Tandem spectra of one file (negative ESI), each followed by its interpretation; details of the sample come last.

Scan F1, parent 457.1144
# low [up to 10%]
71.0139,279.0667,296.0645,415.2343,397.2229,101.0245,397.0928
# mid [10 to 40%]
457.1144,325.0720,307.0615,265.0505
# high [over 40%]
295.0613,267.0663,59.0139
Ion C23H21O10-, likely [M-H]- of C23H22O10; structure open. Collision energy 27.5.
Annotated peaks: 59.0139 C2H3O2-; 71.0139 C3H3O2-; 101.0245 C4H5O3-; 265.0505 C16H9O4-; 267.0663 C16H11O4-; 279.0667 C17H11O4-; 295.0613 C17H11O5-; 307.0615 C18H11O5-; 325.0720 C18H13O6-; 397.0928 C21H17O8- (C2H4O2 lost); 457.1144 precursor

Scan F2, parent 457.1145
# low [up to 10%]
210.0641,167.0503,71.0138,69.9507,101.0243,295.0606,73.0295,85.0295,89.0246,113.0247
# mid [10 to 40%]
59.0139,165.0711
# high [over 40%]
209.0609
Ion C23H21O10-, likely [M-H]- of C23H22O10; structure open. Collision energy 27.5.
Annotated peaks: 59.0139 C2H3O2-; 71.0138 C3H3O2-; 165.0711 C13H9-; 167.0503 C12H7O-; 209.0609 C14H9O2-

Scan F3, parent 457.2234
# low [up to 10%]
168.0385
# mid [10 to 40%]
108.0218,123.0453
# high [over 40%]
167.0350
Ion C26H33O7-, likely [M-H]- of C26H34O7; structure open. Collision energy 27.5.
Annotated peaks: 108.0218 C6H4O2-•; 123.0453 C7H7O2-; 167.0350 C8H7O4-

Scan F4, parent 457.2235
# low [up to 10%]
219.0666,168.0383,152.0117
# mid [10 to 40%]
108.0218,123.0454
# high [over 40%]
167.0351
Ion C26H33O7-, likely [M-H]- of C26H34O7; structure open. Collision energy 27.5.
Annotated peaks: 108.0218 C6H4O2-•; 123.0454 C7H7O2-; 167.0351 C8H7O4-

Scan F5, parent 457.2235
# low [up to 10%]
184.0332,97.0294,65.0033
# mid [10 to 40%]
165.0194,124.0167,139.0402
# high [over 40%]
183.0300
Ion formula probably C26H33O7-. Collision energy 27.5.
Ranked candidates for C26H34O7 [M-H]-: Ardisinone b, COc1cc(O)c(C(=O)CCCCCCCCCCc2c(O)cccc2OC(C)=O)c(O)c1: 27%; other: 73%
Annotated peaks: 124.0167 C6H4O3-•; 139.0402 C7H7O3-; 165.0194 C8H5O4-; 183.0300 C8H7O5-

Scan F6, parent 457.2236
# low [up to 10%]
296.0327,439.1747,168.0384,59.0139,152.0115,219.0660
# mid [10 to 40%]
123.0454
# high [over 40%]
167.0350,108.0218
Ion C26H33O7-, likely [M-H]- of C26H34O7; structure open. Collision energy 27.5.
Annotated peaks: 108.0218 C6H4O2-•; 123.0454 C7H7O2-; 167.0350 C8H7O4-

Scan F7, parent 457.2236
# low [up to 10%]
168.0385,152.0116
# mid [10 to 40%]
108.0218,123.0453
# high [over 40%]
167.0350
Ion C26H33O7-, likely [M-H]- of C26H34O7; structure open. Collision energy 27.5.
Annotated peaks: 108.0218 C6H4O2-•; 123.0453 C7H7O2-; 167.0350 C8H7O4-

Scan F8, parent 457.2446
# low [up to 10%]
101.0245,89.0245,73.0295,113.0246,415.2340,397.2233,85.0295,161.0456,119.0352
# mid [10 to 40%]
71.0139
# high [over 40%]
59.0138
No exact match. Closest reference: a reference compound, CC1=CC2C(CC1OC1OC(CO)C(O)C(O)C1O)C(C)CC(=O)C2C(C)C ([M+HCOO]- 443.2287), shifted by +14.0157 (+CH2). Ion C23H37O9-, neutral C22H36O7. Most simply one more CH2 (methylated form or homolog), position undetermined. Collision energy 27.5.
Annotated peaks: 59.0138 C2H3O2-; 71.0139 C3H3O2-; 73.0295 C3H5O2-; 85.0295 C4H5O2-; 89.0245 C3H5O3-; 101.0245 C4H5O3-; 113.0246 C5H5O3-; 161.0456 C6H9O5-; 397.2233 C21H33O7- (C2H4O2 lost)

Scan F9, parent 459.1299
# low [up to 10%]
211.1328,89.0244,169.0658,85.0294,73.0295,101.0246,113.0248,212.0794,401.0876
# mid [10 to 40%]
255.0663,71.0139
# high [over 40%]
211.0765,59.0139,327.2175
Ion C23H23O10-, likely [M-H]- of C23H24O10; structure open. Collision energy 27.5.
Annotated peaks: 59.0139 C2H3O2-; 71.0139 C3H3O2-; 73.0295 C3H5O2-; 85.0294 C4H5O2-; 89.0244 C3H5O3-; 101.0246 C4H5O3-; 113.0248 C5H5O3-; 169.0658 C12H9O-; 211.0765 C14H11O2-; 255.0663 C15H11O4-; 401.0876 C20H17O9- (C3H6O lost)

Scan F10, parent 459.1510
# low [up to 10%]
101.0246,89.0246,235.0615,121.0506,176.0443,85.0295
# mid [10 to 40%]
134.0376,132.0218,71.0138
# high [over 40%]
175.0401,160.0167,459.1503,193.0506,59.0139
Ion C20H27O12-, likely [M-H]- of C20H28O12; structure open. Collision energy 27.5.
Ranked candidates for C20H28O12 [M-H]-: COc1cc(C=CC(=O)OCC2OC(OCC(O)C(O)CO)C(O)C(O)C2O)ccc1O (in silico): 19%; other: 81%
Annotated peaks: 59.0139 C2H3O2-; 71.0138 C3H3O2-; 85.0295 C4H5O2-; 89.0246 C3H5O3-; 101.0246 C4H5O3-; 121.0506 C4H9O4-; 134.0376 C8H6O2-•; 175.0401 C10H7O3-; 193.0506 C10H9O4-; 235.0615 C12H11O5-; 459.1503 precursor

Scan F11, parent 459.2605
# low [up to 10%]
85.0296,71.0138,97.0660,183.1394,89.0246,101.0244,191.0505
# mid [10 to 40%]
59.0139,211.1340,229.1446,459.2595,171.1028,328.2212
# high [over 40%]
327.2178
Ion formula probably C23H39O9-. Collision energy 27.5.
Annotated peaks: 59.0139 C2H3O2-; 71.0138 C3H3O2-; 85.0296 C4H5O2-; 89.0246 C3H5O3-; 97.0660 C6H9O-; 101.0244 C4H5O3-; 171.1028 C9H15O3-; 183.1394 C11H19O2-; 211.1340 C12H19O3-; 229.1446 C12H21O4-; 327.2178 C18H31O5-; 459.2595 precursor

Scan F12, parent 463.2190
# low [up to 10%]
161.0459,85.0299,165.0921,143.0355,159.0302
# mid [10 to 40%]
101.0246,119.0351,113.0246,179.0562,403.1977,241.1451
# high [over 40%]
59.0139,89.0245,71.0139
Ion formula C21H35O11-; adduct and structure open. Collision energy 27.5.
Annotated peaks: 59.0139 C2H3O2-; 71.0139 C3H3O2-; 85.0299 C4H5O2-; 89.0245 C3H5O3-; 101.0246 C4H5O3-; 113.0246 C5H5O3-; 119.0351 C4H7O4-; 143.0355 C6H7O4-; 159.0302 C6H7O5-; 161.0459 C6H9O5-; 165.0921 C10H13O2-; 179.0562 C6H11O6-; 241.1451 C13H21O4-; 403.1977 C19H31O9- (C2H4O2 lost)

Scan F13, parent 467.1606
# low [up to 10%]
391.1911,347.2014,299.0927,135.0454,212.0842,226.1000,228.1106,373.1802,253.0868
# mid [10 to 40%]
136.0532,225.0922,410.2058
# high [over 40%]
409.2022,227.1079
Not annotated. Collision energy 27.5.

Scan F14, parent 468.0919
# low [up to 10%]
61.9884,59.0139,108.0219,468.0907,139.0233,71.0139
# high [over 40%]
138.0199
Not annotated. Collision energy 27.5.

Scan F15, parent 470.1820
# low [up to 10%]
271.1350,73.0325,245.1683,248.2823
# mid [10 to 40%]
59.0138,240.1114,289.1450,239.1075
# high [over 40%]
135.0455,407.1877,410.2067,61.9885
No confident match or formula. Collision energy 27.5.

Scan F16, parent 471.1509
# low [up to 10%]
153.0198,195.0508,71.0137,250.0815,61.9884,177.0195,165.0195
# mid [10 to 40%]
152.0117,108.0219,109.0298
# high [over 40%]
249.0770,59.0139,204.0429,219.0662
Ion formula C21H27O12-; adduct and structure open. Collision energy 27.5.
Annotated peaks: 59.0139 C2H3O2-; 71.0137 C3H3O2-; 108.0219 C6H4O2-•; 109.0298 C6H5O2-; 152.0117 C7H4O4-•; 153.0198 C7H5O4-; 165.0195 C8H5O4-; 177.0195 C9H5O4-; 195.0508 C6H11O7-; 204.0429 C11H8O4-•; 219.0662 C12H11O4-; 249.0770 C13H13O5-

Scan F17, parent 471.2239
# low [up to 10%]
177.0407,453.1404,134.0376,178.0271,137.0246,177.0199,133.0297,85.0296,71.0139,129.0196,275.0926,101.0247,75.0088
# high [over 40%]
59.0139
Level 4: C23H36O10 | [M-H]-. Collision energy 27.5.
Annotated peaks: 59.0139 C2H3O2-; 177.0407 C6H9O6-

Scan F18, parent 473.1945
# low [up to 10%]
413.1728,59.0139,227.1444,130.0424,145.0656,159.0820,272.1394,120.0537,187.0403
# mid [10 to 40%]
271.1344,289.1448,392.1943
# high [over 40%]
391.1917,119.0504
No confident match or formula. Collision energy 27.5.

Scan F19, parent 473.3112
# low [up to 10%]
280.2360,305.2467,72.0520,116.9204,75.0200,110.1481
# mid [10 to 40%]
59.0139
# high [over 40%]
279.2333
Unassigned. Collision energy 27.5.

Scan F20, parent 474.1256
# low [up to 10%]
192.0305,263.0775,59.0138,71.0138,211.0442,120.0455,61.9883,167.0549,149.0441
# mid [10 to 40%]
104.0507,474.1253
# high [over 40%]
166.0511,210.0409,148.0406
Ion formula probably C19H24NO13-. Collision energy 27.5.
Annotated peaks: 59.0138 C2H3O2-; 71.0138 C3H3O2-; 104.0507 C7H6N-; 148.0406 C8H6NO2-; 166.0511 C8H8NO3-; 192.0305 C9H6NO4-; 210.0409 C9H8NO5-; 263.0775 C10H15O8-; 474.1253 precursor

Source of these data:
Study organism: Amorpha fruticosa
Acquired on: Q Exactive
Dataset: Reference metabolome of Amorpha fruticosa, several tissues, redundant spectra removed
